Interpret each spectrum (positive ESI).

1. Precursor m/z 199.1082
intense: 135.0913 [C8H11N2+ (loss of CH2O2 + H2O)] 121.0758 [C7H9N2+ (loss of C2H6O3)] 109.0761 [C6H9N2+ (loss of C3H6O3)] 133.0753 [C8H9N2+ (loss of CH6O3)] 163.0873 [C9H11N2O+ (loss of 2 H2O)] 108.0685
moderate: 145.0766 [C9H9N2+ (loss of 3 H2O)] 125.0702 [C6H9N2O+ (loss of C3H6O2)] 138.0780 181.0976 [C9H13N2O2+ (loss of H2O)] 151.0874 [C8H11N2O+ (loss of CH4O2)] 122.0808 137.0702 [C7H9N2O+ (loss of C2H6O2)] 134.0806 107.0593 [C6H7N2+ (loss of C3H8O3)] 136.0956 180.0654 118.0627
-> Ion C9H15N2O3+, likely [M+H]+ of C9H14N2O3; structure open. Class: Diazines. Retention 27 s.
Structure candidates for C9H14N2O3 [M+H]+, most likely first: 36% 2-Methyl-3-(2',3',4'-trihydroxybutyl)pyrazine, Cc1nccnc1CC(O)C(O)CO | 17% 4-(6-methylpyrazin-2-yl)butane-1,2,3-triol, Cc1cncc(CC(O)C(O)CO)n1 | 47% not listed

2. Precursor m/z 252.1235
intense: 152.1065 [C9H14NO+] 252.1236 [C13H18NO4+ (precursor)] 192.1025 [C11H14NO2+ (loss of C2H4O2)] 234.1117 [C13H16NO3+ (loss of H2O)] 178.0863 [C10H12NO2+ (loss of C3H6O2)] 178.1230 [C11H16NO+ (loss of C2H2O3)] 206.1172 [C12H16NO2+ (loss of CH2O2)] 190.1226 [C12H16NO+ (loss of CH2O3)] 126.0910 [C7H12NO+]
moderate: 182.1188 [C10H16NO2+ (loss of C3H2O2)] 153.1113 150.0919 [C9H12NO+] 190.0906 181.1111 120.0791 [C8H10N+] 188.0708 [C11H10NO2+ (loss of C2H8O2)] 172.0765 [C11H10NO+ (loss of C2H8O3)] 144.0784
-> The ion is C13H18NO4+. Retention 32 s.

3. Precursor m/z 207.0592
intense: 130.0649 [C9H8N+ (loss of CH3NOS)] 118.0652 [C8H8N+ (loss of C2H3NOS)] 146.0599 [C9H8NO+ (loss of CH3NS)] 143.0726 144.0801 [C10H10N+ (loss of HNOS)]
moderate: 117.0574 132.0806 [C9H10N+ (loss of CHNOS)] 142.0658 [C10H8N+ (loss of H3NOS)] 173.0297 115.0549 [C9H7+ (loss of CH4N2OS)] 131.0683 188.0715 174.0374 91.0545 [C7H7+] 170.0605 159.0910 [C10H11N2+ (loss of OS)] 155.0609 [C10H7N2+ (loss of H4OS)] 147.0626
-> Ion C10H11N2OS+, likely [M+H]+ of C10H10N2OS; structure open. Retention 61 s.

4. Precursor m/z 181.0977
intense: 133.0763 [C8H9N2+ (loss of CH4O2)] 121.0764 [C7H9N2+ (loss of C2H4O2)] 135.0913 [C8H11N2+ (loss of CH2O2)]
moderate: 122.0831 135.0437 [C8H7O2+ (loss of CH6N2)] 145.0792 163.0873 [C9H11N2O+ (loss of H2O)] 89.0396 [C7H5+ (loss of C2H8N2O2)] 108.0688 109.0779
faint: 150.0792 138.0601 125.0723 [C6H9N2O+ (loss of C3H4O)] 149.0723 [C8H9N2O+ (loss of CH4O)] 120.0671 134.0791 80.0489 135.0673
-> The ion is C9H13N2O2+. Retention 66 s.

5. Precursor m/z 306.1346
intense: 219.0655 [C12H11O4+ (loss of C4H9NO)] 147.0444 [C9H7O2+]
moderate: 173.0612 [C11H9O2+] 220.0698 177.0551 [C10H9O3+] 191.0709 [C11H11O3+] 201.0556 [C12H9O3+] 154.0688 [C4H12NO5+] 215.1207 238.0924 175.0997 221.0863 148.0458 108.0813 [C7H10N+] 130.0647 [C9H8N+] 163.0741 [C10H11O2+]
faint: 135.0457 149.0576 [C9H9O2+]
-> The ion is C16H20NO5+. Retention 71 s.

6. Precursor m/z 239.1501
intense: 134.0969 [C9H12N+]
moderate: 161.1072 [C10H13N2+ (loss of CH6N2O2)] 135.0996 162.0900 [C10H12NO+ (loss of CH7N3O)] 119.0602 [C7H7N2+] 117.0706 [C9H9+] 219.1107 122.0963 [C8H12N+]
faint: 174.1111 204.1109 [C11H14N3O+ (loss of H2O + NH3)]
-> The ion is C11H19N4O2+. Retention 76 s.

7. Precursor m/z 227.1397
intense: 137.1068 [C8H13N2+ (loss of C3H6O3)] 149.1076 [C9H13N2+ (loss of C2H6O3)] 136.0990 191.1175 [C11H15N2O+ (loss of 2 H2O)] 163.1227 [C10H15N2+ (loss of CH2O2 + H2O)] 161.1083 [C10H13N2+ (loss of CH6O3)]
moderate: 227.1372 [C11H19N2O3+ (precursor)] 135.0927 [C8H11N2+ (loss of C3H8O3)] 148.0977 [C6H14NO3+ (loss of C5H5N)] 134.0816 [C5H12NO3+ (loss of C6H7N)] 150.1110 138.1129 122.0824 [C4H12NO3+] 165.1037 [C9H13N2O+ (loss of C2H6O2)] 133.0759 [C8H9N2+ (loss of C3H10O3)] 121.0751 [C7H9N2+] 147.0923 [C9H11N2+ (loss of C2H8O3)] 209.1272 [C11H17N2O2+ (loss of H2O)]
-> Ion C11H19N2O3+, likely [M+H]+ of C11H18N2O3; structure open. Class: Diazines. Retention 110 s.

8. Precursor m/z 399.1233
intense: 160.0762 [C10H10NO+]
moderate: 237.0705 147.0673 204.0485 161.0786 186.0805
faint: 203.0415 187.0853 158.0728 130.0661 132.0784 148.0733 132.0414 220.0681
-> Ion C17H23N2O7S+, likely [M+H]+ of C17H22N2O7S; structure open. Retention 143 s.
Structure candidates for C17H22N2O7S [M+H]+, most likely first: 49% COc1cccc2[nH]cc(CC(=NO)SC3OC(CO)C(O)C(O)C3O)c12 | 51% not listed

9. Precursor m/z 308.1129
intense: 130.0651 [C9H8N+]
moderate: 244.0975 [C14H14NO3+ (loss of CH2O2 + H2O)] 131.0682 158.0612 [C10H8NO+] 160.0768 [C10H10NO+] 144.0815 [C10H10N+] 184.0762 [C12H10NO+] 245.1021 308.1125 [C15H18NO6+ (precursor)]
faint: 172.0756 [C11H10NO+] 180.1031 [C10H14NO2+] 118.0646 130.0305 134.0954 201.0943 216.1046 188.0675 226.0914
-> Ion C15H18NO6+, likely [M+H]+ of C15H17NO6; structure open. Retention 171 s.

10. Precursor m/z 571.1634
intense: 347.0951 571.1631 [C23H32NaO15+ (precursor)]
moderate: 348.0977 207.0655 [C11H11O4+] 279.0375
faint: 259.0751 349.0967 365.1000 305.0866 485.1053 237.0322 85.0268 569.2733 219.0211 175.0394
-> Ion C23H32NaO15+, likely [M+Na]+ of C23H32O15; structure open. Retention 173 s.
Structure candidates for C23H32O15 [M+Na]+, most likely first: 13% COc1cc(C=CC(=O)OC2OC(COC3OC(CO)C(O)C(O)C3O)C(O)C(O)C2O)cc(OC)c1O (in silico) | 6% COc1cc(OC2OC(COC3OC(CO)C(O)C(O)C3O)C(O)C(O)C2O)c2c(c1C)OC(OC)C2=O | 4% COc1cc(C=CC(=O)O)cc(OC)c1OC1OC(COC2OC(CO)C(O)C(O)C2O)C(O)C(O)C1O (in silico) | 77% not listed

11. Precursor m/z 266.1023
intense: 163.0392 [C9H7O3+] 135.0442 [C8H7O2+]
moderate: 145.0300 146.0271 117.0322 [C8H5O+] 164.0424
faint: 89.0387 78.9670 197.1297 136.0471 135.0921 175.1192 120.0787 218.0455 163.0741 220.0598 174.0555 118.0333
-> The ion is C13H16NO5+. Class: Carboxylic acids and derivatives. Retention 181 s.

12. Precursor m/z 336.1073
intense: 262.0704 [C13H12NO5+ (loss of C3H6O2)] 147.0434 [C9H7O2+] 246.0749 [C13H12NO4+ (loss of C3H6O3)] 160.0753 [C10H10NO+]
moderate: 318.0954 [C16H16NO6+ (loss of H2O)] 119.0478 [C8H7O+] 172.0756 [C11H10NO+] 263.0749 228.0664 [C13H10NO3+] 144.0790 [C10H10N+] 334.1378 218.0820 [C12H12NO3+] 300.0858 [C16H14NO5+ (loss of 2 H2O)] 200.0714 [C12H10NO2+] 244.0608 [C13H10NO4+ (loss of C3H8O3)] 191.0933 171.0692 146.0626
-> The ion is C16H18NO7+. Retention 188 s.

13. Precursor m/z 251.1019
intense: 209.0912 [C10H13N2O3+ (loss of C2H2O)] 237.0852 [C11H13N2O4+ (loss of CH2)] 145.0747 [C9H9N2+]
moderate: 163.0860 [C9H11N2O+ (loss of C3H4O3)] 146.0828 191.0809 [C10H11N2O2+ (loss of C2H4O2)] 219.0754 [C11H11N2O3+ (loss of CH4O)] 210.0933
faint: 238.0893 94.0265 118.0635 135.0915
-> Ion C12H15N2O4+, likely [M+H]+ of C12H14N2O4; structure open. Retention 200 s.
Structure candidates for C12H14N2O4 [M+H]+, most likely first: 17% COC(=O)c1cc(N2CCCC2C(=O)O)ccn1 | 13% COC(=O)c1ccc(N2CCCC2C(=O)O)cn1 (in silico) | 70% not listed

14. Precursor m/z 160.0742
intense: 130.0642 [C9H8N+ (loss of CH2O)] 103.0527 [C8H7+ (loss of C2H3NO)]
moderate: 117.0555 95.0485 [C6H7O+ (loss of C4H3N)] 158.0723 128.0486 [C9H6N+ (loss of CH4O)] 129.0565 145.0535 148.0777 131.0700 105.0422 132.0793 [C9H10N+ (loss of CO)]
faint: 146.0552
-> The ion is C10H10NO+. Class: Indoles and derivatives. Possibly formed in the source. Retention 212 s.

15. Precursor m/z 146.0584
intense: 91.0530 [C7H7+ (loss of C2HNO)] 118.0632 [C8H8N+ (loss of CO)] 117.0559
moderate: 90.0462 119.0686 92.0536
faint: 105.0446 89.0356 122.0173
-> The ion is C9H8NO+. Retention 218 s.

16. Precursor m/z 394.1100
intense: 130.0636 [C9H8N+]
moderate: 131.0671 226.0840 [C14H12NO2+] 330.0943 [C17H16NO6+ (loss of CH2O2 + H2O)] 198.0898 [C13H12NO+] 158.0583 [C10H8NO+] 172.0734 [C11H10NO+] 244.0947 [C14H14NO3+]
faint: 184.0743 [C12H10NO+] 160.0741 [C10H10NO+] 348.1036 156.0804 118.0633 208.0749 170.0949 189.0365 170.0597 168.0787
-> Ion C18H20NO9+, likely [M+H]+ of C18H19NO9; structure open. Retention 219 s.

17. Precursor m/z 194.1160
intense: 150.0901 [C9H12NO+ (loss of C2H4O)] 108.0797 [C7H10N+ (loss of C4H6O2)] 176.1061 [C11H14NO+ (loss of H2O)] 194.1158 [C11H16NO2+ (precursor)]
moderate: 138.0907 [C8H12NO+ (loss of C3H4O)] 134.0588 [C8H8NO+ (loss of C3H8O)] 110.0585 [C6H8NO+ (loss of C5H8O)] 94.0624 135.0662 151.0932 82.0644 [C5H8N+] 134.0952 [C9H12N+ (loss of C2H4O2)] 110.0960 [C7H12N+ (loss of C4H4O2)] 120.0768 112.0757 [C6H10NO+ (loss of C5H6O)] 135.0450 [C8H7O2+ (loss of C3H9N)]
faint: 124.0751 [C7H10NO+ (loss of C4H6O)] 107.0688
-> The ion is C11H16NO2+. Retention 223 s.

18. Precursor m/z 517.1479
intense: 193.0471 [C10H9O4+] 271.0752 [C19H11O2+]
moderate: 161.0209 194.0499 133.0263 [C8H5O2+]
faint: 211.0559 272.0786 127.0385 337.0862
-> The ion is C22H29O14+. Retention 237 s.

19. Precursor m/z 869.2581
intense: 207.0625 [C11H11O4+] 177.0519 369.1128
moderate: 351.1022 [C24H15O3+] 208.0654 339.1016 [C23H15O3+] 175.0367 [C10H7O3+] 321.0942 [C16H17O7+]
faint: 370.1167 127.0375 178.0558 225.0721 352.1064 291.0818
-> The ion is C39H49O22+. Retention 237 s.

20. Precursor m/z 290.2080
intense: 121.0633 [C8H9O+]
moderate: 122.0683 103.0541 [C8H7+] 93.0698 [C7H9+] 135.0417 138.0887
faint: 149.0923 105.0429 164.0700 288.1528 135.1146 91.0547
-> The ion is C18H28NO2+. Retention 382 s.

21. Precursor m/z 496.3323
intense: 184.0711 [C5H15NO4P+]
moderate: 496.3325 104.1053 [C5H14NO+] 124.9981 [C2H6O4P+] 478.3226 [C24H49NO6P+ (loss of H2O)] 185.0759 313.2688
faint: 86.0958 258.1069
-> The ion is C24H51NO7P+. Retention 421 s.

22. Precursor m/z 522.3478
intense: 184.0712 [C5H15NO4P+]
moderate: 522.3499 [C26H53NO7P+ (precursor)] 104.1058 [C5H14NO+] 124.9989 [C2H6O4P+] 185.0725 504.3356
faint: 339.2894 86.0945 505.3384
-> The ion is C26H53NO7P+. Class: Glycerophospholipids. Retention 431 s.

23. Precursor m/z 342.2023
intense: 135.0424 [C8H7O2+] 342.2020 [C21H28NO3+ (precursor)]
moderate: 229.1183 131.0468 112.0739 [C6H10NO+] 138.0883 159.0405 136.0469 161.0580 [C10H9O2+] 157.0614 117.0675 220.1678 [C14H22NO+] 187.0717 153.1140 124.1104 [C8H14N+]
faint: 86.0939 149.0600 [C9H9O2+] 171.1171 [C13H15+]
-> The ion is C21H28NO3+. Class: Benzodioxoles. Retention 432 s.

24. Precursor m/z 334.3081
intense: 334.3079 [C22H40NO+ (precursor)]
moderate: 98.0586 [C5H8NO+] 126.0906 [C7H12NO+] 140.1071 [C8H14NO+] 95.0861 [C7H11+] 154.1223 [C9H16NO+] 109.1003 [C8H13+]
faint: 168.1371 [C10H18NO+] 107.0834 [C8H11+] 81.0691 [C6H9+] 135.1158 [C10H15+] 166.1196 278.2497 [C18H32NO+ (loss of C4H8)] 110.0563 72.0815 [C4H10N+] 167.1281 131.0834 [C10H11+] 128.1080 [C7H14NO+]
-> The ion is C22H40NO+. Class: Pyrrolidines. Retention 545 s.

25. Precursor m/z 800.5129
intense: 800.5121 [C44H76NNaO8P+ (precursor)] 617.4497 741.4393 [C41H67NaO8P+ (loss of C3H9N)] 146.9811 [C2H5NaO4P+] 618.4526 742.4433
moderate: 595.4672 596.4685 619.4543 743.4433 184.0738 500.3115 164.9928
faint: 86.0944 [C5H12N+] 463.2205 337.1032 597.4772 673.6126
-> Ion C44H76NNaO8P+, likely [M+Na]+ of C44H76NO8P; structure open. Class: Glycerophospholipids. Retention 596 s.

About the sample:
Source given for the study: food metagenome
Acquired on: maXis
Sample metadata: method: C18 reverse phase UHPLC, ESI positive, Bruker maXis impact HD; extract: ethanol-water (19:1); food category: food_source_plant; material: Brussels_sprouts_cooked_from_fresh_fat_added_in_cooking; setting: solid material, frozen
Dataset: GFOP - Food - Beverage - Data set 1
